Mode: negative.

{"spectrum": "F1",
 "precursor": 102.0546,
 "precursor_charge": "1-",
 "peakList": [[102.0546,100.00,"precursor"],[59.0123,46.78,"C2H3O2- (loss of C2H5N)"],[57.0331,6.83,"C3H5O- (loss of CH3NO)"],[73.0280,5.05,"C3H5O2- (loss of CH3N)"],[55.0174,2.47,"C3H3O- (loss of CH5NO)"]]}
Interpretation: The ion is C4H8NO2-. Possibly formed in the source. (p = 0.92). It comes off at 1.3 min. CE 30.

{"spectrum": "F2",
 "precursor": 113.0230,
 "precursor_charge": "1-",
 "peakList": [[85.0280,100.00,"C4H5O2- (loss of CO)"],[57.0331,26.29,"C3H5O- (loss of C2O2)"],[113.0231,17.79,"precursor"],[84.0202,11.72],[68.9942,10.52],[55.0174,9.97,"C3H3O- (loss of C2H2O2)"],[71.0123,7.90,"C3H3O2- (loss of C2H2O)"],[69.0331,6.19,"C4H5O- (loss of CO2)"],[70.0283,4.96],[68.0490,4.56]]}
Interpretation: The ion is C5H5O3-. Possibly formed in the source. (p = 1.00). It comes off at 1.3 min. CE 30.

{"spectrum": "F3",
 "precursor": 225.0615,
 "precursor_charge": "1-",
 "peakList": [[225.0615,100.00,"precursor"],[129.0182,78.42,"C5H5O4- (loss of C2H8O4)"],[75.0072,43.07,"C2H3O3-"],[179.0555,11.60,"C6H11O6- (loss of CH2O2)"],[207.0509,11.32,"C7H11O7- (loss of H2O)"],[87.0072,10.86,"C3H3O3-"],[111.0075,10.72,"C5H3O3-"],[89.0230,8.48,"C3H5O3-"],[85.0280,8.46,"C4H5O2-"],[99.0074,8.20,"C4H3O3-"],[96.9586,7.79],[189.0397,5.91,"C7H9O6- (loss of 2 H2O)"],[59.0122,5.70,"C2H3O2-"],[101.0229,4.44,"C4H5O3-"],[71.0122,4.31,"C3H3O2-"],[57.0330,3.27,"C3H5O-"]]}
Interpretation: The ion is C7H13O8-. Class: Organooxygen compounds. (p = 1.00). It comes off at 1.4 min. CE 30.

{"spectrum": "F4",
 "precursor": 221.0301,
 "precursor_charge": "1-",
 "peakList": [[87.0073,100.00,"C3H3O3-"],[129.0181,83.20,"C5H5O4- (loss of C2H4O4)"],[57.0331,34.79,"C3H5O-"],[168.0421,29.74],[85.0280,24.33,"C4H5O2-"],[78.9576,22.24],[89.0230,16.83,"C3H5O3-"],[99.0073,16.71,"C4H3O3-"],[71.0123,13.61,"C3H3O2-"],[203.0360,10.28],[59.0123,9.90,"C2H3O2-"],[148.9901,7.54],[134.0270,7.12],[178.0540,5.64],[75.0073,5.44,"C2H3O3-"],[141.0180,5.41,"C6H5O4- (loss of CH4O4)"],[111.0074,5.40,"C5H3O3-"],[131.0338,4.64,"C5H7O4- (loss of C2H2O4)"],[101.0231,4.25,"C4H5O3-"],[113.0228,4.05,"C5H5O3-"]]}
Interpretation: The ion is C7H9O8-. (p = 0.99). It comes off at 1.4 min. CE 30.

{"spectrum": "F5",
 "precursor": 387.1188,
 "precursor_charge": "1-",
 "peakList": [[96.9682,100.00,"H2O4P-"],[78.9577,16.21,"O3P-"],[87.0074,13.34,"C3H3O3-"],[199.1084,10.22],[126.0549,7.54,"C6H8NO2-"],[195.0506,6.68],[289.1416,6.26],[78.9175,4.75],[129.0182,4.53,"C5H5O4-"],[387.1174,4.33,"precursor"],[80.9154,4.24],[146.0444,4.14,"C5H8NO4-"]]}
Interpretation: Likely formula C12H25N2O10P ([M-H]-, ion C12H24N2O10P-). (p = 0.94). It comes off at 1.4 min. CE 30.

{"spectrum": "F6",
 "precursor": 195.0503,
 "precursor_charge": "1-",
 "peakList": [[195.0506,100.00,"precursor"],[75.0072,47.14,"C2H3O3-"],[129.0181,28.30,"C5H5O4- (loss of CH6O3)"],[177.0398,16.61,"C6H9O6- (loss of H2O)"],[89.0229,10.00,"C3H5O3-"],[99.0073,9.83,"C4H3O3- (loss of C2H8O4)"],[59.0123,8.14,"C2H3O2-"],[87.0073,7.98,"C3H3O3-"],[159.0290,7.53,"C6H7O5- (loss of 2 H2O)"],[85.0280,3.97,"C4H5O2-"],[71.0124,3.52,"C3H3O2-"],[57.0328,2.40,"C3H5O-"],[141.0180,2.25,"C6H5O4- (loss of 3 H2O)"],[72.9912,2.18,"C2HO3-"]]}
Interpretation: Tentative: Gluconic acid (C6H12O7, [M-H]-), O=C(O)C(O)C(O)C(O)C(O)CO, or a close isomer. Class: Organic oxygen compounds / Organooxygen compounds. It comes off at 1.4 min. CE 30.

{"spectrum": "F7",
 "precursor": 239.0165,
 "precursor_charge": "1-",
 "peakList": [[120.0112,100.00,"C3H6NO2S-"],[74.0055,39.70,"C2H4NS-"],[151.9835,13.45,"C3H6NO2S2- (loss of C3H5NO2)"],[86.0232,7.28,"C3H4NO2-"],[129.0181,5.21]]}
Interpretation: [M-H]-, C6H12N2O4S2, NC(CSSCC(N)C(=O)O)C(=O)O, Cystine [level 2]. Class: Carboxylic acids and derivatives. It comes off at 1.4 min. CE 30.

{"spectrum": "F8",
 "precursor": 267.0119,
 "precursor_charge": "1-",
 "peakList": [[148.0063,100.00,"C4H6NO3S-"],[74.0054,71.68,"C2H4NS-"],[102.0005,59.13,"C3H4NOS-"],[151.9835,43.60,"C3H6NO2S2-"],[120.0111,27.56,"C3H6NO2S-"],[86.0232,25.51,"C3H4NO2-"],[70.0283,22.57,"C3H4NO-"],[114.0183,20.29,"C4H4NO3-"],[64.9509,7.31,"HS2-"]]}
Interpretation: The ion is C7H11N2O5S2-. Class: Carboxylic acids and derivatives. (p = 1.00). It comes off at 1.4 min. CE 30.

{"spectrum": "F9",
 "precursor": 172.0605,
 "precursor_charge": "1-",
 "peakList": [[104.0339,100.00,"C3H6NO3- (loss of C4H4O)"],[172.0607,61.52,"precursor"],[128.0705,44.34,"C6H10NO2- (loss of CO2)"],[126.0547,12.26,"C6H8NO2- (loss of CH2O2)"],[74.0233,8.22,"C2H4NO2- (loss of C5H6O2)"],[130.0862,5.94],[111.0801,5.87],[111.0075,4.32,"C5H3O3- (loss of C2H7NO)"],[127.0499,4.27]]}
Interpretation: The ion is C7H10NO4-. Class: Carboxylic acids and derivatives. (p = 0.99). It comes off at 1.4 min. CE 30.

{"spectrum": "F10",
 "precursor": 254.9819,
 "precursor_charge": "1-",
 "peakList": [[175.0241,100.00,"C6H7O6- (loss of SO3)"],[254.9820,10.44,"precursor"],[115.0024,10.22,"C4H3O4-"],[124.0061,6.04],[176.0275,4.52]]}
Interpretation: Likely formula C6H8O9S ([M-H]-, ion C6H7O9S-). (p = 0.98). It comes off at 1.4 min. CE 30.
Ranked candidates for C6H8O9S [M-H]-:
  ascorbic acid 2-sulfate, O=C1OC(C(O)CO)C(O)=C1OS(=O)(=O)O, p=26%
  Ascorbic acid 3-sulfate, O=C1OC(C(O)CO)C(OS(=O)(=O)O)=C1O, p=8%
  something else, p=66%

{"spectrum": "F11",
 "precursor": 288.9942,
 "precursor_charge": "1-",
 "peakList": [[173.9657,100.00],[64.9510,47.36,"HS2-"],[201.9609,42.33],[124.0061,41.24,"C2H6NO3S-"],[112.9843,23.00],[169.9886,13.76],[126.0019,11.83,"C5H4NOS-"],[288.9943,8.29],[108.0114,6.69,"C2H6NO2S-"],[114.0181,6.38],[63.9432,5.67],[104.0339,4.58,"C3H6NO3-"]]}
Interpretation: Likely formula C7H12N2O5S2 ([M+Na-2H]-, ion C7H10N2NaO5S2-). Class: Carboxylic acids and derivatives. Another ion of the same compound would help confirm this. (p = 0.93). It comes off at 1.4 min. CE 30.

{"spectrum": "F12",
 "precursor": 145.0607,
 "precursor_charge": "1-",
 "peakList": [[145.0608,100.00,"precursor"],[127.0501,77.29,"C5H7N2O2- (loss of H2O)"],[128.0341,37.45,"C5H6NO3- (loss of NH3)"],[109.0394,29.61,"C5H5N2O- (loss of 2 H2O)"],[84.0440,17.49,"C4H6NO- (loss of CH3NO2)"],[125.0343,14.89],[74.0232,13.00,"C2H4NO2- (loss of C3H5NO)"],[101.0706,11.63,"C4H9N2O- (loss of CO2)"],[102.0546,7.49,"C4H8NO2- (loss of HNCO)"],[98.0233,4.50,"C4H4NO2- (loss of CH5NO)"],[72.0075,4.41,"C2H2NO2- (loss of C3H7NO)"]]}
Interpretation: Level 2: Glutamine | C5H10N2O3 | [M-H]- | N=C(O)CCC(N)C(=O)O The isomer Ala-gly (CC(N)C(=O)NCC(=O)O) fits about as well. It comes off at 1.5 min. CE 30.

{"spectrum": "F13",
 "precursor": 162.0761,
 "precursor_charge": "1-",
 "peakList": [[73.0280,100.00,"C3H5O2- (loss of C3H7NO2)"],[71.0123,91.46,"C3H3O2- (loss of C3H9NO2)"],[85.0280,77.34,"C4H5O2- (loss of C2H7NO2)"],[59.0123,65.19,"C2H3O2-"],[113.0233,64.99,"C5H5O3- (loss of CH7NO)"],[89.0227,36.23,"C3H5O3- (loss of C3H7NO)"],[131.0335,29.22,"C5H7O4- (loss of CH5N)"],[101.0226,20.02,"C4H5O3- (loss of C2H7NO)"],[114.0263,19.87],[95.0121,17.00,"C5H3O2- (loss of CH9NO2)"],[119.0495,13.00],[74.0311,9.41],[83.0121,8.67,"C4H3O2- (loss of C2H9NO2)"],[118.0282,7.66],[102.0546,7.40,"C4H8NO2- (loss of C2H4O2)"],[81.0330,6.78,"C5H5O- (loss of CH7NO3)"],[97.0277,6.65,"C5H5O2- (loss of CH7NO2)"],[86.0310,6.32],[57.0330,5.91,"C3H5O-"],[132.0368,5.21],[75.0067,5.17,"C2H3O3- (loss of C4H9NO)"],[72.0155,4.75]]}
Interpretation: Likely formula C6H13NO4 ([M-H]-, ion C6H12NO4-). Class: Organooxygen compounds. (p = 0.83). It comes off at 1.5 min. CE 30.

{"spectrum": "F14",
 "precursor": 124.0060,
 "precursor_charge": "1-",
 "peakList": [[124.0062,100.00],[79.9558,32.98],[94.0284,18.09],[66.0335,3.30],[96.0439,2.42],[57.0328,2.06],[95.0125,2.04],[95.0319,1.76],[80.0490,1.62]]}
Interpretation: Best structure, with high confidence: Taurine, NCCS(=O)(=O)O (C2H7NO3S, [M-H]-). Class: Organic sulfonic acids and derivatives. (p = 0.97). It comes off at 1.5 min. CE 30.
Ranked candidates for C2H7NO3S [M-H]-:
  Taurine, NCCS(=O)(=O)O, p=97%
  something else, p=3%

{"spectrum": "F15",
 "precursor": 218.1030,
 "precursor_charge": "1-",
 "peakList": [[158.0811,100.00,"C7H12NO3- (loss of C2H4O2)"],[112.9847,81.45],[129.0178,69.63,"C5H5O4- (loss of C4H11NO)"],[88.0385,52.25,"C3H6NO2-"],[74.0230,48.85,"C2H4NO2-"],[145.0974,20.50],[187.0409,14.56],[204.0264,12.37],[71.0121,12.14,"C3H3O2-"],[218.1026,12.13,"precursor"],[151.0240,12.04],[188.7856,10.69],[146.0809,10.44,"C6H12NO3- (loss of C3H4O2)"],[135.0304,10.14,"C4H7O5- (loss of C5H9N)"],[57.0104,7.43]]}
Interpretation: The ion is C9H16NO5-. (p = 0.97). It comes off at 1.6 min. CE 30.

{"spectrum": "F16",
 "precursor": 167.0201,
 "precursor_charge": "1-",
 "peakList": [[167.0201,100.00,"precursor"],[124.0140,28.66,"C4H2N3O2- (loss of HNCO)"],[96.0189,2.82,"C3H2N3O- (loss of C2HNO2)"],[142.0248,1.78]]}
Interpretation: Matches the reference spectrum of Uric acid. Formula C5H4N4O3, ion [M-H]-, structure O=c1[nH]c(=O)c2[nH]c(=O)[nH]c2[nH]1. It comes off at 1.6 min. CE 30.

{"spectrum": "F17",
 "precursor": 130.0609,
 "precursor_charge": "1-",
 "peakList": [[88.0389,100.00,"C3H6NO2- (loss of CH2N2)"]]}
Interpretation: Likely formula C4H9N3O2 ([M-H]-, ion C4H8N3O2-). Class: Carboxylic acids and derivatives. (p = 0.99). It comes off at 1.6 min. CE 30.
Ranked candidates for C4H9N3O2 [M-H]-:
  Creatine, CN(CC(=O)O)C(=N)N, p=27%
  2-carbamimidamidopropanoic acid, CC(NC(=N)N)C(=O)O, p=13%
  something else, p=60%

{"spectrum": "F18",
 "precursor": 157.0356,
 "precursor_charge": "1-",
 "peakList": [[97.0029,100.00,"C3HN2O2- (loss of CH4N2O)"],[89.0229,94.82],[114.0296,90.28,"C3H4N3O2- (loss of HNCO)"],[88.0389,28.20],[157.0359,19.82,"precursor"],[80.9637,9.75],[140.0090,9.69,"C4H2N3O3- (loss of NH3)"],[71.0235,8.30,"C2H3N2O- (loss of C2H2N2O2)"],[74.0233,5.98],[77.0052,4.49]]}
Interpretation: [M-H]- of C4H6N4O3. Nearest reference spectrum Allantoin, NC(=O)NC1NC(=O)NC1=O; the fit is partial, so an isomer is as likely. Compound class: Organoheterocyclic compounds > Azoles. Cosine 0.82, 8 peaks. It comes off at 1.6 min. CE 30.

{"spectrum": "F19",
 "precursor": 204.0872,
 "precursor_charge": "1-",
 "peakList": [[88.0391,100.00,"C3H6NO2-"],[117.0350,63.33],[130.0612,55.03],[204.0891,38.94],[124.0389,34.23,"C6H6NO2- (loss of C2H8O3)"],[144.0657,11.58,"C6H10NO3- (loss of C2H4O2)"],[164.8444,7.16],[58.0282,7.11,"C2H4NO-"],[158.0812,7.04,"C7H12NO3- (loss of CH2O2)"],[126.1229,6.15],[178.0509,5.69],[166.1190,5.58],[133.1299,5.28],[71.0121,5.07,"C3H3O2-"]]}
Interpretation: Ion formula probably C8H14NO5-. (p = 0.66). It comes off at 1.6 min. CE 30.

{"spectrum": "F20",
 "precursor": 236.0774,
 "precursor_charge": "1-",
 "peakList": [[116.0340,100.00,"C4H6NO3-"],[167.0202,17.48],[168.0257,15.26],[192.0688,7.45],[89.0225,6.73,"C3H5O3-"],[88.0386,6.62,"C3H6NO2-"],[172.0608,5.49,"C7H10NO4- (loss of CH2O2 + H2O)"],[218.0492,4.66],[87.0074,4.57,"C3H3O3-"],[112.9832,4.43]]}
Interpretation: The ion is C8H14NO7-. (p = 0.91). It comes off at 1.6 min. CE 30.

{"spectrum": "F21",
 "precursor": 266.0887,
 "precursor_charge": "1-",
 "peakList": [[119.0337,100.00,"C4H7O4-"],[101.0231,71.19,"C4H5O3-"],[59.0123,59.13,"C2H3O2-"],[89.0229,43.95,"C3H5O3-"],[100.0390,40.06,"C4H6NO2-"],[58.9945,7.80],[179.0374,5.99],[134.0453,5.64],[154.0609,4.83],[206.1594,4.78],[198.0776,4.77],[88.0383,4.72],[104.8854,4.43],[160.0606,4.26]]}
Interpretation: N-acetylglucosamine, C8H15NO6, [M+HCOO]-, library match (level 2). SMILES C(C)(=O)NC1C(O)OC(CO)C(O)C1O Ambiguous: N-Acetyl-D-Mannosamine (CC(=O)NC(C=O)C(O)C(O)C(O)CO) fits too. (Organooxygen compounds). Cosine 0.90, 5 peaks. It comes off at 1.7 min. CE 30.

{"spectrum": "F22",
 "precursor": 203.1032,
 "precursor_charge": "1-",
 "peakList": [[203.1036,100.00,"precursor"],[185.0927,25.90,"C8H13N2O3- (loss of H2O)"],[141.1023,21.68,"C7H13N2O- (loss of CH2O3)"],[161.0921,18.66,"C6H13N2O3- (loss of C2H2O)"],[139.0866,15.37,"C7H11N2O- (loss of CH2O2 + H2O)"],[132.0654,12.16,"C5H10NO3- (loss of C3H5NO)"],[143.0814,5.01,"C6H11N2O2- (loss of C2H4O2)"],[58.0281,4.43,"C2H4NO-"],[71.0121,4.19,"C3H3O2-"],[126.0544,3.64,"C6H8NO2- (loss of C2H7NO2)"],[149.9166,3.27],[159.1132,3.20,"C7H15N2O2- (loss of CO2)"],[115.0700,2.72],[61.0889,2.69]]}
Interpretation: The ion is C8H15N2O4-. Class: Carboxylic acids and derivatives. (p = 1.00). It comes off at 1.7 min. CE 30.

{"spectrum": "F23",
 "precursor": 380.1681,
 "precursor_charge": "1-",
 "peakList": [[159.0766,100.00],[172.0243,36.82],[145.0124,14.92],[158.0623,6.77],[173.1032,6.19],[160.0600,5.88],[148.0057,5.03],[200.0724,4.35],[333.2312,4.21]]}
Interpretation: No confident match or formula. It comes off at 1.7 min. CE 30.

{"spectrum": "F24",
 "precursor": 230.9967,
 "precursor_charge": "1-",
 "peakList": [[151.0390,100.00,"C8H7O3- (loss of SO3)"],[172.0242,77.98],[230.9967,43.95,"precursor"],[145.0134,29.69,"C5H5O5- (loss of C3H2OS)"],[99.9241,16.32],[188.1038,10.53],[131.0813,5.73],[175.1081,5.29],[145.0488,4.76]]}
Interpretation: Likely formula C8H8O6S ([M-H]-, ion C8H7O6S-). (p = 0.96). It comes off at 1.7 min. CE 30.

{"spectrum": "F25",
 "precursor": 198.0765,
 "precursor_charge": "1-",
 "peakList": [[198.0764,100.00,"precursor"],[154.0863,69.34,"C8H12NO2- (loss of CO2)"],[88.0389,20.78,"C3H6NO2-"],[151.0598,10.49],[181.0049,6.28],[130.0607,5.32],[78.9184,2.94]]}
Interpretation: The ion is C9H12NO4-. Class: Carboxylic acids and derivatives. (p = 0.95). It comes off at 1.7 min. CE 30.

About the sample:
Organism or sample type: Mus musculus
Instrument: Thermo Q Exactive Orbitrap
Study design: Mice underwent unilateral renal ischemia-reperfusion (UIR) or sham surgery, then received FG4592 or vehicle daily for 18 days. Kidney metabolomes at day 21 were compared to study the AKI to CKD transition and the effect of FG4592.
Sample metadata: treatment: unilateral ischemia-reperfusion (UIR); method: negative mode; strain: C57BL/6; time: day 21 after surgery; material: kidney
Study: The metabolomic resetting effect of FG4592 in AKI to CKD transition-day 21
